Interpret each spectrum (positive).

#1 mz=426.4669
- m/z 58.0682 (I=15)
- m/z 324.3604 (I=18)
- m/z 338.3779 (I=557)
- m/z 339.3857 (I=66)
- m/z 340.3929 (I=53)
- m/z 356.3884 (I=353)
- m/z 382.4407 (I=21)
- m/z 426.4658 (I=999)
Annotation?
The ion is C28H60NO+. RT 9.5 min.
Peaks:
  338.3779: C23H48N+ loss of C5H12O
  340.3929: C23H50N+ loss of C5H10O
  356.3884: C23H50NO+ loss of C5H10
  426.4658: precursor

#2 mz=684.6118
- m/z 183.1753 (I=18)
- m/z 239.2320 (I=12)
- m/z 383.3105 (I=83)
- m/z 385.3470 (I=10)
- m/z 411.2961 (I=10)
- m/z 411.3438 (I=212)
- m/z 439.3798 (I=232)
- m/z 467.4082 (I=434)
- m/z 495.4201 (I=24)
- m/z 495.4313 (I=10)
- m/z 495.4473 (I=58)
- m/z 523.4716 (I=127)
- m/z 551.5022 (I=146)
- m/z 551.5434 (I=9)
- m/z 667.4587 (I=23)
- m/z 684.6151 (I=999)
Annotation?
Level 3: TG 38:0 | C41H78O6 | [M+NH4]+. Sum composition; the individual chains are not resolved. RT 9.1 min.
Peaks:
  183.1753: C12H23O+
  439.3798: C27H51O4+
  467.4082: C29H55O4+
  523.4716: C33H63O4+
  551.5022: C35H67O4+
  684.6151: precursor

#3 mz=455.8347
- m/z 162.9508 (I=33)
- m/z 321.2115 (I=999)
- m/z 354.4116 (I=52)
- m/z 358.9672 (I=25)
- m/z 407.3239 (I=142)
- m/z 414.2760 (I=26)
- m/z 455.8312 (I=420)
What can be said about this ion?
Not annotated. RT 8.9 min.

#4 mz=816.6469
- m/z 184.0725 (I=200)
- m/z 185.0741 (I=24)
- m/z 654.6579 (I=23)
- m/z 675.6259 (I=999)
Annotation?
Precursor ion composition C46H91NO8P+; no structure assigned. RT 8.7 min.
Peaks:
  184.0725: C5H15NO4P+
  675.6259: C44H83O4+

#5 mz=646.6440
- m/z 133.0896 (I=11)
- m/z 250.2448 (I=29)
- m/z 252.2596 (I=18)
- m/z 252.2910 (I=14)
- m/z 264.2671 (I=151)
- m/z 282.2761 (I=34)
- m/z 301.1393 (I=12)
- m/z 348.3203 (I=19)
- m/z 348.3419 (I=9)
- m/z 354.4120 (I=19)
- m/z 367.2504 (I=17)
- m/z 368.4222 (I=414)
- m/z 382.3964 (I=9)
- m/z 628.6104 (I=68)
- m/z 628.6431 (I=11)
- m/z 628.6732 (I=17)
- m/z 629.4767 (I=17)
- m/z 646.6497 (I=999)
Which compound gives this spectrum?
No confident match or formula. RT 9.1 min.

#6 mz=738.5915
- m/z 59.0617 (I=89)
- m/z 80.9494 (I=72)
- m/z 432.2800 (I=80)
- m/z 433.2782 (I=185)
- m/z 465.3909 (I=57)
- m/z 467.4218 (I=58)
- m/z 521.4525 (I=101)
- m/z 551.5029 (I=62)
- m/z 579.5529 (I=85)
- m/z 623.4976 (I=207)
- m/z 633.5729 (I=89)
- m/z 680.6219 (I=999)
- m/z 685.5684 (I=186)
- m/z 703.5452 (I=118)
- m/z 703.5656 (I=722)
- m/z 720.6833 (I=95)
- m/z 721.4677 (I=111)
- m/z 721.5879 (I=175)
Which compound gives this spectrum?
Unassigned. RT 9.3 min.

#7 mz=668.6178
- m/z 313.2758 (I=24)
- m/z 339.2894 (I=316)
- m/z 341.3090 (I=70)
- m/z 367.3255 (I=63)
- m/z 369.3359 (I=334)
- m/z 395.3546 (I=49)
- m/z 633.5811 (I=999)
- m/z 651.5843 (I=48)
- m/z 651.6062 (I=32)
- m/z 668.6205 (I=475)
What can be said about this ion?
Head-group and chain ions give diacylglycerol: DG 18:1_20:0, C41H78O5, [M+NH4]+. Double-bond positions are not determined. RT 8.9 min.
Peaks:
  339.2894: C21H39O3+
  369.3359: C23H45O3+
  395.3546: C25H47O3+
  633.5811: C41H77O4+ loss of H2O + NH3
  668.6205: precursor

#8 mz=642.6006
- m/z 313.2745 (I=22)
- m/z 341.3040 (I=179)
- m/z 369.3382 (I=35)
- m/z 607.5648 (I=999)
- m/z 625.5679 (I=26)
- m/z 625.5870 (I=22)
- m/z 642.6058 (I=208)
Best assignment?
Best ion formula, uncertain: C39H80NO5+. RT 8.9 min.
Peaks:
  341.3040: C21H41O3+
  607.5648: C39H75O4+ loss of H2O + NH3
  642.6058: precursor

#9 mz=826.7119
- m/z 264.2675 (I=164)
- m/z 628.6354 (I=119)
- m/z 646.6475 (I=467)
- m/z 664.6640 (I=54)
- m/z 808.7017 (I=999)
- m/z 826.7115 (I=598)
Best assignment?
Ion C49H96NO8+, likely [M+H]+ of C49H95NO8; structure open. RT 8.6 min.
Peaks:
  264.2675: C18H34N+
  646.6475: C43H84NO2+
  664.6640: C43H86NO3+
  808.7017: C49H94NO7+ loss of H2O
  826.7115: precursor

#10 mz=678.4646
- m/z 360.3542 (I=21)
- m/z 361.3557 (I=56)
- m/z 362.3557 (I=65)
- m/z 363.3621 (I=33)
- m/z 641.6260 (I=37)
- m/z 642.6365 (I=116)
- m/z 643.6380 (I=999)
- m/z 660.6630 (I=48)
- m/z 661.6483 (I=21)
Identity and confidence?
Not annotated. RT 9.3 min.

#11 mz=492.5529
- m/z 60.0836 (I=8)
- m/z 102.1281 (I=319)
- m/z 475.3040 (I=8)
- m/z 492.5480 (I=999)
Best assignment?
The ion is C34H70N+. RT 9.4 min.
Peaks:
  102.1281: C6H16N+
  492.5480: precursor

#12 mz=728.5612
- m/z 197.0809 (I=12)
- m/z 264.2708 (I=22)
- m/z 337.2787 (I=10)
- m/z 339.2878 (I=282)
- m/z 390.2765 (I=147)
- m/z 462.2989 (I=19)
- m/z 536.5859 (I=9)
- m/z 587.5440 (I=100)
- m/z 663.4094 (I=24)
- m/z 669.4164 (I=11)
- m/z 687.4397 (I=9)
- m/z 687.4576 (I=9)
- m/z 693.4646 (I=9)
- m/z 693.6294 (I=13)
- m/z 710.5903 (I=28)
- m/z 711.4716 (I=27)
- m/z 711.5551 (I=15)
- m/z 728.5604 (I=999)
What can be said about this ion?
Lipid PE O-36:3 (C41H78NO7P, [M+H]+); chains and positions are not fixed. RT 8.8 min.
Peaks:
  197.0809: C10H13O4+
  339.2878: C21H39O3+
  390.2765: C20H41NO4P+
  462.2989: C23H45NO6P+
  728.5604: precursor

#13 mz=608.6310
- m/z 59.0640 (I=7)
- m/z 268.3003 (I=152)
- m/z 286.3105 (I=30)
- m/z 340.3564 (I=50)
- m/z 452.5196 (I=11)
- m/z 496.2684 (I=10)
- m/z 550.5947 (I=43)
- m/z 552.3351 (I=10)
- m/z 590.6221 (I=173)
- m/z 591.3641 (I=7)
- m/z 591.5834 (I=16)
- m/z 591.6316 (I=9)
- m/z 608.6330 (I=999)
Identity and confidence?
Ion C40H82NO2+, likely [M+H]+ of C40H81NO2; structure open. RT 9.0 min.
Ranked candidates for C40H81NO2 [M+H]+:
  0.30 N-[(2S,3R)-3-hydroxyoctadecan-2-yl]docosanamide, CCCCCCCCCCCCCCCCCCCCCC(=O)NC(C)C(O)CCCCCCCCCCCCCCC
  0.05 CCCCCCCCCCCCCCCCCCCCCC(=O)NC(CO)CCCCCCCCCCCCCCCC (in silico)
  0.65 something else
Peaks:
  268.3003: C18H38N+
  286.3105: C18H40NO+
  340.3564: C22H46NO+
  452.5196: C31H66N+
  550.5947: C37H76NO+ loss of C3H6O
  590.6221: C40H80NO+ loss of H2O
  608.6330: precursor

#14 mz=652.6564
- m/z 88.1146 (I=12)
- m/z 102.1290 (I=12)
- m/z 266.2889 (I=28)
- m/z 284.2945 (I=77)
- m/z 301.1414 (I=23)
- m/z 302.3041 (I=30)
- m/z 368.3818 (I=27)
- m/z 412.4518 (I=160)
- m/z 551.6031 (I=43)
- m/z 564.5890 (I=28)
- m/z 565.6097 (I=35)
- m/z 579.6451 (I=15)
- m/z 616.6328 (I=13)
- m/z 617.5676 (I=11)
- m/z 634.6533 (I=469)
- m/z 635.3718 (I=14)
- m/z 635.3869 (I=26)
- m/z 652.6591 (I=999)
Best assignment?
Lipid Cer 42:0;O2 (C42H85NO3, [M+H]+); chains and positions are not fixed. RT 9.1 min.
Peaks:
  284.2945: C18H38NO+
  302.3041: C18H40NO2+
  412.4518: C27H58NO+
  634.6533: C42H84NO2+ loss of H2O
  652.6591: precursor

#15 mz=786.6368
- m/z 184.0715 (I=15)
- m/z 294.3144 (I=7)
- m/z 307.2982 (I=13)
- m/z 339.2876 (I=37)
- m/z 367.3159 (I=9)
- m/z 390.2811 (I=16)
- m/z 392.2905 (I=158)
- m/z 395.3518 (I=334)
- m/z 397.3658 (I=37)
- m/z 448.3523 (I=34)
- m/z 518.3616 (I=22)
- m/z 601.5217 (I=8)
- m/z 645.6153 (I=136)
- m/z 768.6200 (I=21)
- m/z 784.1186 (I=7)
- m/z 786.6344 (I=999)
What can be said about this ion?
Ion C45H89NO7P+, likely [M+H]+ of C45H88NO7P; structure open. RT 8.7 min.
Peaks:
  339.2876: C21H39O3+
  390.2811: C27H36NO+
  392.2905: C20H43NO4P+
  395.3518: C25H47O3+
  397.3658: C25H49O3+
  448.3523: C28H48O4+•
  518.3616: C27H53NO6P+
  645.6153: C43H81O3+
  786.6344: precursor

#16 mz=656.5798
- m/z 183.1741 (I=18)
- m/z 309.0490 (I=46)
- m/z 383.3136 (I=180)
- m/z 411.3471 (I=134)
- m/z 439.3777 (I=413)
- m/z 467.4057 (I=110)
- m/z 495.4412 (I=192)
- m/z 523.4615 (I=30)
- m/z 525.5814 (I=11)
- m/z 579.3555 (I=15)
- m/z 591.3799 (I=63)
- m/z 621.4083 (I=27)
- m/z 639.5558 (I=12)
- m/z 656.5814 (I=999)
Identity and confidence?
Level 3: TG 36:0 | C39H74O6 | [M+NH4]+. Sum composition; the individual chains are not resolved. RT 8.7 min.
Peaks:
  183.1741: C12H23O+
  383.3136: C23H43O4+
  411.3471: C25H47O4+
  439.3777: C27H51O4+
  495.4412: C31H59O4+
  656.5814: precursor

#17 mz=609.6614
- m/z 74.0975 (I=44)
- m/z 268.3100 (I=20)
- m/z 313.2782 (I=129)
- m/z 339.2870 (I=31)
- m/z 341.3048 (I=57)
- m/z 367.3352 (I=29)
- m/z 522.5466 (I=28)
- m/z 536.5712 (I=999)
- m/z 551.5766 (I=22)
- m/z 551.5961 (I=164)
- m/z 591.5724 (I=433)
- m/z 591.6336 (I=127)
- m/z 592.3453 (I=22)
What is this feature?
No confident match or formula. RT 8.8 min.

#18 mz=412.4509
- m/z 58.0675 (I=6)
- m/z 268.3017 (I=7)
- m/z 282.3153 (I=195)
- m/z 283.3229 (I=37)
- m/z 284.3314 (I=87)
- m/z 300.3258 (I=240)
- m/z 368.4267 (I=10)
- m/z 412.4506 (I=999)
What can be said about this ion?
The ion is C27H58NO+. Class: Organonitrogen compounds. RT 9.1 min.
Peaks:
  282.3153: C19H40N+
  284.3314: C19H42N+
  300.3258: C19H42NO+
  368.4267: C25H54N+ loss of C2H4O
  412.4506: precursor

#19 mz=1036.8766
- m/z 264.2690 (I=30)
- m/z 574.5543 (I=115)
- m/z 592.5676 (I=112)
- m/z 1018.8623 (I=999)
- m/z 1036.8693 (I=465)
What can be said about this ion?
Ion C62H118NO10+, likely [M+H]+ of C62H117NO10; structure open. Class: Sphingolipids. RT 9.5 min.
Ranked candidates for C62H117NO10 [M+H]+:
  0.30 CCCCCCC=CCCCCCCCCCC(=O)OC1C(OCC(NC(=O)C(O)CCCCCCCCCCCCCCCCCC)C(O)C=CCCCCCCCCCCCCC)OC(CO)C(O)C1O
  0.05 CCCCCCC=CCCCCCCCCCC(=O)OC1C(OCC(NC(=O)C(O)CCCCCCCCCCCCCCCCCCCC)C(O)C=CCCCCCCCCCCC)OC(CO)C(O)C1O
  0.65 something else
Peaks:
  574.5543: C38H72NO2+
  592.5676: C38H74NO3+
  1018.8623: C62H116NO9+ loss of H2O
  1036.8693: precursor

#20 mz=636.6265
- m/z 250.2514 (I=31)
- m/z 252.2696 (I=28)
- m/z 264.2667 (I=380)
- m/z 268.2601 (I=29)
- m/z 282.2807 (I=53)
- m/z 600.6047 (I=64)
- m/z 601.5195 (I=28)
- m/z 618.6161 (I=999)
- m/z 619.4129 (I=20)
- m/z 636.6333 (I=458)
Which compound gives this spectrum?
Fragments are those of a ceramide. Mass fits Cer 18:1;O2/23:0, C41H81NO3, as [M+H]+. RT 8.7 min.
Peaks:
  282.2807: C18H36NO+
  600.6047: C41H78NO+ loss of 2 H2O
  618.6161: C41H80NO2+ loss of H2O
  636.6333: precursor

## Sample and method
Organism: Mus musculus
Material: dorsal root ganglia
Treatment: high-fat diet plus streptozotocin
Strain: C57BL/6
Time: 24 weeks of age
Project: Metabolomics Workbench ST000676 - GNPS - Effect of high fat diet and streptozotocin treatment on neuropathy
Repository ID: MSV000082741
